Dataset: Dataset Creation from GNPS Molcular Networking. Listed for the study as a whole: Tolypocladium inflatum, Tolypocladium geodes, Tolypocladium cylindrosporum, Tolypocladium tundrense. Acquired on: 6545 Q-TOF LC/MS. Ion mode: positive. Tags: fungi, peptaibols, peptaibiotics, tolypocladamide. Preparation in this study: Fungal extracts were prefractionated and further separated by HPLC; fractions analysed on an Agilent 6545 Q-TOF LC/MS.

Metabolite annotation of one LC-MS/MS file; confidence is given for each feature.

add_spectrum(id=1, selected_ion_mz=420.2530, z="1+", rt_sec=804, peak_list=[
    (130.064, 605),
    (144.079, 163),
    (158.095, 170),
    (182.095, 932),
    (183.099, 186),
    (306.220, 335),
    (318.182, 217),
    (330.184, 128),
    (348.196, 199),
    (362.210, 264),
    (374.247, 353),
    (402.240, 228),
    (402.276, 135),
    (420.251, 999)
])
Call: The ion is C27H34NO3+. Confidence 0.92.
Peaks: m/z 130.064 C9H8N+; m/z 182.095 C13H12N+; m/z 306.220 C22H28N+; m/z 330.184 C23H24NO+; m/z 348.196 C23H26NO2+; m/z 362.210 C24H28NO2+; m/z 374.247 C26H32NO+; m/z 402.240 C27H32NO2+; m/z 420.251 C27H34NO3+ precursor
Chance of each structure: 13-Desoxypaxilline, CC(C)(O)C1OC2CCC3(C)C(CCC4Cc5c([nH]c6ccccc56)C43C)C2=CC1=O as [M+H]+ (15%); Paxillinol, CC(C)(O)C1OC2CCC3(C)C(O)(CCC4Cc5c([nH]c6ccccc56)C43C)C2=CC1O as [M+H-H2O]+ (10%); C=C(C)C1OC2CCC3(C)C(O)(CCC4Cc5c([nH]c6ccccc56)C43C)C2=CC1O as [M+H]+ (7%); none of these (68%)

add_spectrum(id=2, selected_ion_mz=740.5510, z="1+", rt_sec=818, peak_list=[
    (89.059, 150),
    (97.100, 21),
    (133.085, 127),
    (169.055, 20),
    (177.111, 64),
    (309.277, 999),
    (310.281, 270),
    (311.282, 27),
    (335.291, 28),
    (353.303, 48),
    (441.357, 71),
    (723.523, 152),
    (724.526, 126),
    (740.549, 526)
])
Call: Ion C38H78NO12+, likely [M+NH4]+ of C38H74O12; structure open. Likely class: Fatty Acyls. Confidence 0.95.
Peaks: m/z 89.059 C4H9O2+; m/z 133.085 C6H13O3+; m/z 309.277 C20H37O2+; m/z 353.303 C22H41O3+; m/z 723.523 C38H75O12+; m/z 740.549 C38H78NO12+ precursor
Chance of each structure for C38H74O12 [M+NH4]+: CCCCCCCCC=CCCCCCCCC(=O)OCCOCCOCCOCCOCCOCCOCCOCCOCCOCCO (in silico) (22%); none of these (78%)

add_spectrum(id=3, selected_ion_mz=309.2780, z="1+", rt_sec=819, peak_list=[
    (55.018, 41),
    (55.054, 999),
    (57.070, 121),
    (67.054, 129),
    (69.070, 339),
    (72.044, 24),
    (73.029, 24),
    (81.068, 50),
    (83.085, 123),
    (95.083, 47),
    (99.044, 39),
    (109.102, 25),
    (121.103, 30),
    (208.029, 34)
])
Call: The ion is C20H37O2+. Likely class: Fatty Acyls. Confidence 0.99. Co-elutes with 2, which gives this ion as a fragment: possibly formed in the source.
Peaks: m/z 55.018 C3H3O+; m/z 55.054 C4H7+; m/z 57.070 C4H9+; m/z 67.054 C5H7+; m/z 69.070 C5H9+; m/z 83.085 C6H11+

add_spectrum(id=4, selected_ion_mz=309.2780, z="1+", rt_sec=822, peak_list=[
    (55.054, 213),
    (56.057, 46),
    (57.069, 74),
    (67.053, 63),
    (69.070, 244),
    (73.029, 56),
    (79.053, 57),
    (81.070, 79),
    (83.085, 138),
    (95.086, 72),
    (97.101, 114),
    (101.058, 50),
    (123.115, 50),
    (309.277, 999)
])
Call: The ion is C20H37O2+. Confidence 1.00.
Peaks: m/z 55.054 C4H7+; m/z 57.069 C4H9+; m/z 67.053 C5H7+; m/z 69.070 C5H9+; m/z 73.029 C3H5O2+; m/z 79.053 C6H7+; m/z 81.070 C6H9+; m/z 83.085 C6H11+; m/z 95.086 C7H11+; m/z 97.101 C7H13+; m/z 309.277 C20H37O2+ precursor

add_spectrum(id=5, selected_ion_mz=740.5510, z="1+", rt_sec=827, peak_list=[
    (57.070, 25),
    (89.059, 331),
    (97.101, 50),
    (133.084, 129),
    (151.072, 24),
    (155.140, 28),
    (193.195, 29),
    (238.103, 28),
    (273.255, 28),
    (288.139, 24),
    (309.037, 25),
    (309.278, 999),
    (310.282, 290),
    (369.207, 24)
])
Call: Ion C38H78NO12+, likely [M+NH4]+ of C38H74O12; structure open. Likely class: Fatty Acyls. Confidence 0.95.
Peaks: m/z 89.059 C4H9O2+; m/z 97.101 C7H13+; m/z 309.278 C20H37O2+
Chance of each structure for C38H74O12 [M+NH4]+: CCCCCCCCC=CCCCCCCCC(=O)OCCOCCOCCOCCOCCOCCOCCOCCOCCOCCO (in silico) (22%); none of these (78%)

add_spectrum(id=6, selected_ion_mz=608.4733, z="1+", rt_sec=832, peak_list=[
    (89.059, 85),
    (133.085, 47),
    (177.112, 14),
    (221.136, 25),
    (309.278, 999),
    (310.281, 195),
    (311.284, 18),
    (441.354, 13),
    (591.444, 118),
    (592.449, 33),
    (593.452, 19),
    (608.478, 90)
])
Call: Ion C32H66NO9+, likely [M+NH4]+ of C32H62O9; structure open. Likely class: Fatty Acyls. Confidence 0.98.
Peaks: m/z 309.278 C20H37O2+; m/z 591.444 C32H63O9+; m/z 608.478 C32H66NO9+ precursor
Chance of each structure for C32H62O9 [M+NH4]+: CCCCCCCCC=CCCCCCCCC(=O)OCCOCCOCCOCCOCCOCCOCCO (in silico) (17%); none of these (83%)

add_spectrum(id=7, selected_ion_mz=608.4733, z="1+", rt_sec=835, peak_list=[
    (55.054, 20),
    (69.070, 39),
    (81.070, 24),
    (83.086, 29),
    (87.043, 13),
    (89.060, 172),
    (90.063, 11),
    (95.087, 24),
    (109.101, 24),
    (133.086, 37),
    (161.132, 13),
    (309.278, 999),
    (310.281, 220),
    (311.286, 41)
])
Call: Ion C32H66NO9+, likely [M+NH4]+ of C32H62O9; structure open. Likely class: Fatty Acyls. Confidence 1.00.
Peaks: m/z 309.278 C20H37O2+
Chance of each structure for C32H62O9 [M+NH4]+: CCCCCCCCC=CCCCCCCCC(=O)OCCOCCOCCOCCOCCOCCOCCO (in silico) (17%); none of these (83%)

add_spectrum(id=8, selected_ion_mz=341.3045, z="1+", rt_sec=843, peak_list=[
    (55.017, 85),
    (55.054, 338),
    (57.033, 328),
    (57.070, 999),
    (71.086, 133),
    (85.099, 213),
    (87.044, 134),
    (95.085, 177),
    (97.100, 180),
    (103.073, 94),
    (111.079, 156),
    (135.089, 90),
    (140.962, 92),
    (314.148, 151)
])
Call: The ion is C21H41O3+. Confidence 1.00.
Peaks: m/z 55.054 C4H7+; m/z 57.033 C3H5O+; m/z 57.070 C4H9+; m/z 71.086 C5H11+; m/z 87.044 C4H7O2+; m/z 95.085 C7H11+; m/z 97.100 C7H13+; m/z 111.079 C7H11O+

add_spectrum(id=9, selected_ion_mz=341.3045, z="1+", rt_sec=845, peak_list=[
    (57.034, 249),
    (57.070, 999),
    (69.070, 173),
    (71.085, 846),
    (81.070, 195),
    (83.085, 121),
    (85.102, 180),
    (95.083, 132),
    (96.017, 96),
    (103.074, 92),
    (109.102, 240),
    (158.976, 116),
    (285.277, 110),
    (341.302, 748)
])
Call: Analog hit: MG 14:0 | [M+H-H2O]+ | delta +56.0626 | +C4H8. Ion formula C21H41O3+. Likely change: C4H8 more (longer chain). The formula is firmer than the structure.
Peaks: m/z 57.034 C3H5O+; m/z 57.070 C4H9+; m/z 69.070 C5H9+; m/z 71.085 C5H11+; m/z 81.070 C6H9+; m/z 83.085 C6H11+; m/z 109.102 C8H13+; m/z 285.277 C18H37O2+; m/z 341.302 C21H41O3+ precursor

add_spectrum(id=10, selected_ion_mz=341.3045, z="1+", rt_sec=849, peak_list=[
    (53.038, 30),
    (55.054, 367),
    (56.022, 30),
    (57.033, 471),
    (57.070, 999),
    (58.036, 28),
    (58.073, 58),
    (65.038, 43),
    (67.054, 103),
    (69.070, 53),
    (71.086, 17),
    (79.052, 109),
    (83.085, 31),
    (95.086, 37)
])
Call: The ion is C21H41O3+. Confidence 1.00.
Peaks: m/z 55.054 C4H7+; m/z 57.033 C3H5O+; m/z 57.070 C4H9+; m/z 65.038 C5H5+; m/z 67.054 C5H7+; m/z 69.070 C5H9+

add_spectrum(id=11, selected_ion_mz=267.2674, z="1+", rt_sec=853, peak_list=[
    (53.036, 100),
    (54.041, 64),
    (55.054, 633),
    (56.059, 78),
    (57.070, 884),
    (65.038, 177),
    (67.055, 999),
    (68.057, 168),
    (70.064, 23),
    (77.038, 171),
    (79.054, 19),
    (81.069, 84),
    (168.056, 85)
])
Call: The ion is C18H35O+. Confidence 1.00.
Peaks: m/z 55.054 C4H7+; m/z 57.070 C4H9+; m/z 65.038 C5H5+; m/z 67.055 C5H7+; m/z 81.069 C6H9+

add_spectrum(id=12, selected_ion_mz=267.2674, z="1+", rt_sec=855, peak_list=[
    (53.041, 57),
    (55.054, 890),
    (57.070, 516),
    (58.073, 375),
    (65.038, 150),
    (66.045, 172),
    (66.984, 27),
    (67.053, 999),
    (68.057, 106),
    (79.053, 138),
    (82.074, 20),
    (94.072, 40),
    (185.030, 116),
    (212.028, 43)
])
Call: The ion is C18H35O+. Confidence 1.00.
Peaks: m/z 55.054 C4H7+; m/z 57.070 C4H9+; m/z 65.038 C5H5+; m/z 67.053 C5H7+

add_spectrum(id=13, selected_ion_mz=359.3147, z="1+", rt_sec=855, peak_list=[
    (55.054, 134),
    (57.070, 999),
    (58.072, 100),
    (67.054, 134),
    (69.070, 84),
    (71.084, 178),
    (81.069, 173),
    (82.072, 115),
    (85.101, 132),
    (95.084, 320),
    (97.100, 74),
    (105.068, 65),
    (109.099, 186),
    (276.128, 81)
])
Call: [M+H]+ of MG 18:0, C21H42O4. Confidence 0.91.
Peaks: m/z 55.054 C4H7+; m/z 57.070 C4H9+; m/z 67.054 C5H7+; m/z 69.070 C5H9+; m/z 81.069 C6H9+; m/z 85.101 C6H13+; m/z 95.084 C7H11+; m/z 97.100 C7H13+

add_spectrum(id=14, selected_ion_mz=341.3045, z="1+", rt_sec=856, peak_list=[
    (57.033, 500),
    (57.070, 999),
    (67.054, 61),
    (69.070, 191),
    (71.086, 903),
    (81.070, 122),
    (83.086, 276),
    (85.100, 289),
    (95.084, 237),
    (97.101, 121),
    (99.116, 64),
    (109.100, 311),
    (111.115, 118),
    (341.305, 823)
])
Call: The ion is C21H41O3+. Likely class: Glycerolipids. Confidence 1.00.
Peaks: m/z 57.033 C3H5O+; m/z 57.070 C4H9+; m/z 67.054 C5H7+; m/z 69.070 C5H9+; m/z 71.086 C5H11+; m/z 81.070 C6H9+; m/z 83.086 C6H11+; m/z 85.100 C6H13+; m/z 97.101 C7H13+; m/z 99.116 C7H15+; m/z 109.100 C8H13+; m/z 341.305 C21H41O3+ precursor

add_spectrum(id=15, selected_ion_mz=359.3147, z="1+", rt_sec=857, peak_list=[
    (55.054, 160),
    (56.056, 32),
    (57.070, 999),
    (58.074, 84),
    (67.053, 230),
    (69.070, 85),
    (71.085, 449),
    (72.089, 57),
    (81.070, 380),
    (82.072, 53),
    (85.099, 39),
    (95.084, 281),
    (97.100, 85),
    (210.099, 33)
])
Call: C21H42O4, [M+H]+: MG 18:0 or an isomer (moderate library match).
Peaks: m/z 55.054 C4H7+; m/z 57.070 C4H9+; m/z 67.053 C5H7+; m/z 69.070 C5H9+; m/z 71.085 C5H11+; m/z 81.070 C6H9+; m/z 97.100 C7H13+

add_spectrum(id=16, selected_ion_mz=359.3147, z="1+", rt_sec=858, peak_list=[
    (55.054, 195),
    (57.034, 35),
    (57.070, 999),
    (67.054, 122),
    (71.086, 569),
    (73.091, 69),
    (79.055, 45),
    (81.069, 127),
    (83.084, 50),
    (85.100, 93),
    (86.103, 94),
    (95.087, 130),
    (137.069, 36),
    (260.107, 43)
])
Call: [M+H]+ of C21H42O4. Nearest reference: MG 18:0; the fit is partial.
Peaks: m/z 55.054 C4H7+; m/z 57.034 C3H5O+; m/z 57.070 C4H9+; m/z 67.054 C5H7+; m/z 71.086 C5H11+; m/z 81.069 C6H9+; m/z 85.100 C6H13+

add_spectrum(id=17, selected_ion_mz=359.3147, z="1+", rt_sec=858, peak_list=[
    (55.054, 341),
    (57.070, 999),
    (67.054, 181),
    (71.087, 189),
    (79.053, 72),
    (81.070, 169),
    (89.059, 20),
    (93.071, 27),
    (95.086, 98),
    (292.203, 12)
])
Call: C21H42O4, [M+H]+: MG 18:0 or an isomer (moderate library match). Branching and the place of the chain on the backbone are not determined. (monoacylglycerol).
Peaks: m/z 55.054 C4H7+; m/z 57.070 C4H9+; m/z 67.054 C5H7+; m/z 81.070 C6H9+; m/z 93.071 C7H9+; m/z 95.086 C7H11+

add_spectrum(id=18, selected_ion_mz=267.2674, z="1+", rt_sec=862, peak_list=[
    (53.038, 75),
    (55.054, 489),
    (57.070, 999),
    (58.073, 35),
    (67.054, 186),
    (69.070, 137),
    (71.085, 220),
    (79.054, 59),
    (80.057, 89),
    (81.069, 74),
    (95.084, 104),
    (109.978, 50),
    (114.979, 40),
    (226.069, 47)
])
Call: The ion is C18H35O+. Confidence 1.00.
Peaks: m/z 53.038 C4H5+; m/z 55.054 C4H7+; m/z 57.070 C4H9+; m/z 67.054 C5H7+; m/z 69.070 C5H9+; m/z 71.085 C5H11+; m/z 79.054 C6H7+; m/z 81.069 C6H9+

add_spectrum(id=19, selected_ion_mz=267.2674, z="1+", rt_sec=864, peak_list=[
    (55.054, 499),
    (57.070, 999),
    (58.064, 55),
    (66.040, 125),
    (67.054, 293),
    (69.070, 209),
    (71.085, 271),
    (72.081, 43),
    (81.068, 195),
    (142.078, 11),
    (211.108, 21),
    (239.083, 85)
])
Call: The ion is C18H35O+. Confidence 1.00.
Peaks: m/z 55.054 C4H7+; m/z 57.070 C4H9+; m/z 67.054 C5H7+; m/z 69.070 C5H9+; m/z 71.085 C5H11+

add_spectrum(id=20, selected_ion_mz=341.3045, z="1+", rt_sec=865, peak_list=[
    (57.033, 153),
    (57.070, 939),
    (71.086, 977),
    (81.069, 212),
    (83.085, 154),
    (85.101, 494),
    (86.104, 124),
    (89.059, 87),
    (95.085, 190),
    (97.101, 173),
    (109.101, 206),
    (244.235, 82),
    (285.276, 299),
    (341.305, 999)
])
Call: The ion is C21H41O3+. Confidence 1.00.
Peaks: m/z 57.033 C3H5O+; m/z 57.070 C4H9+; m/z 71.086 C5H11+; m/z 81.069 C6H9+; m/z 83.085 C6H11+; m/z 85.101 C6H13+; m/z 95.085 C7H11+; m/z 97.101 C7H13+; m/z 109.101 C8H13+; m/z 341.305 C21H41O3+ precursor

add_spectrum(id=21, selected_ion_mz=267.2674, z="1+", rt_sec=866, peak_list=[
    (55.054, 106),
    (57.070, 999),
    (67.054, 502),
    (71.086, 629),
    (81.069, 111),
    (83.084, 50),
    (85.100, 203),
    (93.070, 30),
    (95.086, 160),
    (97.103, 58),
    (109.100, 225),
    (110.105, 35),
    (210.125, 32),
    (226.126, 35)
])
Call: The ion is C18H35O+. Likely class: Fatty Acyls. Confidence 1.00.
Peaks: m/z 55.054 C4H7+; m/z 57.070 C4H9+; m/z 67.054 C5H7+; m/z 71.086 C5H11+; m/z 81.069 C6H9+; m/z 85.100 C6H13+; m/z 95.086 C7H11+; m/z 109.100 C8H13+

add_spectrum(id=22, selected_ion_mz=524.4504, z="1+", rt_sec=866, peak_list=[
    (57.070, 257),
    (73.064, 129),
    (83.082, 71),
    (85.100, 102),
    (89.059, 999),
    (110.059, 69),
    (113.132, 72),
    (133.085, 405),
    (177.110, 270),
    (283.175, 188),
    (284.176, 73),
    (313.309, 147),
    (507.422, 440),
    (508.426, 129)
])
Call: Ion C28H62NO7+, likely [M+NH4]+ of C28H58O7; structure open. Likely class: Organooxygen compounds. Confidence 0.95.
Peaks: m/z 57.070 C4H9+; m/z 73.064 C4H9O+; m/z 85.100 C6H13+; m/z 113.132 C8H17+; m/z 283.175 C12H27O7+; m/z 507.422 C28H59O7+
Chance of each structure for C28H58O7 [M+NH4]+: CCCCCCCCCCCCCCCCOCCOCCOCCOCCOCCOCCO (49%); none of these (51%)

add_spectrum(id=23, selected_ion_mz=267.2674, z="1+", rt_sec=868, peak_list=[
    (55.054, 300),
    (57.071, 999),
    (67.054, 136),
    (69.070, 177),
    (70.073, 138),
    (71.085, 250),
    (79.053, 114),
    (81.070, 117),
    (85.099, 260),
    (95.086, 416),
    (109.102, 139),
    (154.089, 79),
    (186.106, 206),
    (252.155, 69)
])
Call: The ion is C18H35O+. Likely class: Fatty Acyls. Confidence 1.00.
Peaks: m/z 55.054 C4H7+; m/z 57.071 C4H9+; m/z 67.054 C5H7+; m/z 69.070 C5H9+; m/z 71.085 C5H11+; m/z 81.070 C6H9+; m/z 95.086 C7H11+; m/z 109.102 C8H13+

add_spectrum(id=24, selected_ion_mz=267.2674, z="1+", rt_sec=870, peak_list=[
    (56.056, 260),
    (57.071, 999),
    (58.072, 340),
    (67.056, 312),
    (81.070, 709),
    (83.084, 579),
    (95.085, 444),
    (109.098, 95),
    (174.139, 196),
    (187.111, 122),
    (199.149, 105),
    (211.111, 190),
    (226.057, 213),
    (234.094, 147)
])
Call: The ion is C18H35O+. Confidence 0.99.
Peaks: m/z 57.071 C4H9+; m/z 81.070 C6H9+; m/z 83.084 C6H11+; m/z 95.085 C7H11+

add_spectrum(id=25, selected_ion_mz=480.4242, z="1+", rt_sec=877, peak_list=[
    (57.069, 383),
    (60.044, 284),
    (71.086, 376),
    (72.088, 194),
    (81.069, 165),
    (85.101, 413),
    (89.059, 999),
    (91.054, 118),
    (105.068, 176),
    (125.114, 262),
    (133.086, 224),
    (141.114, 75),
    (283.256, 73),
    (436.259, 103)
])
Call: The ion is C26H58NO6+. Likely class: Organooxygen compounds. Confidence 0.97.
Peaks: m/z 57.069 C4H9+; m/z 71.086 C5H11+; m/z 81.069 C6H9+; m/z 85.101 C6H13+; m/z 91.054 C7H7+

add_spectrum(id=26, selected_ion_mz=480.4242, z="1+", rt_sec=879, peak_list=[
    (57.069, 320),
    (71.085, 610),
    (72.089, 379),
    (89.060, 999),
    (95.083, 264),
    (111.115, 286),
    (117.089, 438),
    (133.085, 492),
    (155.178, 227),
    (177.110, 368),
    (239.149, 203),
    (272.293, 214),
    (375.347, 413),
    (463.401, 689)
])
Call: Ion C26H58NO6+, likely [M+NH4]+ of C26H54O6; structure open. Likely class: Organooxygen compounds. Confidence 0.92.
Peaks: m/z 57.069 C4H9+; m/z 71.085 C5H11+; m/z 239.149 C10H23O6+; m/z 375.347 C22H47O4+; m/z 463.401 C26H55O6+
Chance of each structure for C26H54O6 [M+NH4]+: 2-[2-[2-[2-(2-hexadecoxyethoxy)ethoxy]ethoxy]ethoxy]ethanol, CCCCCCCCCCCCCCCCOCCOCCOCCOCCOCCO (48%); none of these (52%)

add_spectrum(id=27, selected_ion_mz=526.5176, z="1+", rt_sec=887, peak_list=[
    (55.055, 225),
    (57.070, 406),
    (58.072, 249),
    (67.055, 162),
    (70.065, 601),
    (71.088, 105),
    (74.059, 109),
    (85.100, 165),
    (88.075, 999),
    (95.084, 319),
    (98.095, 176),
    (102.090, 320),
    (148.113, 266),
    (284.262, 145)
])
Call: The ion is C33H68NO3+. Confidence 0.96.
Peaks: m/z 57.070 C4H9+; m/z 67.055 C5H7+

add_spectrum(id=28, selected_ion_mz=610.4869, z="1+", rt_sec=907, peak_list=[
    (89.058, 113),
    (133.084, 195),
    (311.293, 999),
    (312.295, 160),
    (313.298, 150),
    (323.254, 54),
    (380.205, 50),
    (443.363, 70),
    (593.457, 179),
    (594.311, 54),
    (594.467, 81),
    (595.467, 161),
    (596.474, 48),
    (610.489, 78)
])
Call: No annotation.

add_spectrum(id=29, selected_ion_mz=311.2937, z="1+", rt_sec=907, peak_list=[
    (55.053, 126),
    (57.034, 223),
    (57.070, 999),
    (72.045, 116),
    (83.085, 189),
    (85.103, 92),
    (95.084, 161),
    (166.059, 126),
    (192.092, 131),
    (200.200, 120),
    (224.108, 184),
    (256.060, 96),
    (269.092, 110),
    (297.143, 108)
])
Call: The ion is C20H39O2+. May be an in-source fragment. Confidence 0.95.
Peaks: m/z 57.034 C3H5O+; m/z 57.070 C4H9+; m/z 83.085 C6H11+

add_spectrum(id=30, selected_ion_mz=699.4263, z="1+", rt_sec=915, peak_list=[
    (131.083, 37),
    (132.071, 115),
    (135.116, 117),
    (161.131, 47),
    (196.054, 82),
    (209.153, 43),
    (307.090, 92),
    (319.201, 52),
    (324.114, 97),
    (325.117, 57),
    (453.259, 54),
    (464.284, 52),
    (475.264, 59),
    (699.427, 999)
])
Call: No confident match or formula.

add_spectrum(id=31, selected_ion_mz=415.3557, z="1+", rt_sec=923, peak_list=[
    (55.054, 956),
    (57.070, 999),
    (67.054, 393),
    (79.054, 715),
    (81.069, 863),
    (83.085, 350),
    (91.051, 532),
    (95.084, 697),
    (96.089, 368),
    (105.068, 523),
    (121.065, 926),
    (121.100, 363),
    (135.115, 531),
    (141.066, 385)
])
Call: The ion is C28H47O2+. Confidence 0.93.
Peaks: m/z 55.054 C4H7+; m/z 57.070 C4H9+; m/z 67.054 C5H7+; m/z 79.054 C6H7+; m/z 81.069 C6H9+; m/z 83.085 C6H11+; m/z 95.084 C7H11+; m/z 121.065 C8H9O+

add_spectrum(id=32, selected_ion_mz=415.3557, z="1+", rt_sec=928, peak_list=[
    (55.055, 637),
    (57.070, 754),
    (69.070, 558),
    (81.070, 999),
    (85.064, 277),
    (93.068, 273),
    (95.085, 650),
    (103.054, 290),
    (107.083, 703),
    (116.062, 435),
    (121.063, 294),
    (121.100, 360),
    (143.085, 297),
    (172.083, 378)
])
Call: The ion is C28H47O2+. Confidence 0.92.
Peaks: m/z 55.055 C4H7+; m/z 57.070 C4H9+; m/z 69.070 C5H9+; m/z 81.070 C6H9+; m/z 95.085 C7H11+; m/z 103.054 C8H7+; m/z 116.062 C9H8+•; m/z 143.085 C11H11+
Chance of each structure for C28H46O2 [M+H]+: CC(C)CCCC(C)C1CCC2C3CCC4CC(=O)C(=CO)CC4(C)C3CCC12C (10%); 4alpha-formyl-5alpha-cholest-8-en-3beta-ol, CC(C)CCCC(C)C1CCC2C3=C(CCC21C)C1(C)CCC(O)C(C=O)C1CC3 (9%); none of these (81%)

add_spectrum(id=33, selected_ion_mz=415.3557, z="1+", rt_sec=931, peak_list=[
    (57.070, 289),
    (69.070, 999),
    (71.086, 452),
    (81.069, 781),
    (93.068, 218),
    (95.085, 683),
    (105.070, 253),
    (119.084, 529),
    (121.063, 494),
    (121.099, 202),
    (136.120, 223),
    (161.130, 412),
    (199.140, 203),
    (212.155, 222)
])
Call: The ion is C28H47O2+. Confidence 0.91.
Peaks: m/z 57.070 C4H9+; m/z 69.070 C5H9+; m/z 71.086 C5H11+; m/z 81.069 C6H9+; m/z 95.085 C7H11+; m/z 105.070 C8H9+; m/z 119.084 C9H11+; m/z 212.155 C16H20+•
Chance of each structure for C28H46O2 [M+H]+: 4alpha-formyl-5alpha-cholest-8-en-3beta-ol, CC(C)CCCC(C)C1CCC2C3=C(CCC21C)C1(C)CCC(O)C(C=O)C1CC3 (13%); 4alpha-formyl-5alpha-cholest-7-en-3beta-ol, CC(C)CCCC(C)C1CCC2C3=CCC4C(C=O)C(O)CCC4(C)C3CCC21C (6%); CC(C)CCCC(C)C1CCC2C3CCC4C5(CO5)C(=O)CCC4(C)C3CCC12C (6%); 5a-Campestan-3,6-dion, CC(C)C(C)CCC(C)C1CCC2C3CC(=O)C4CC(=O)CCC4(C)C3CCC12C (4%); none of these (71%)
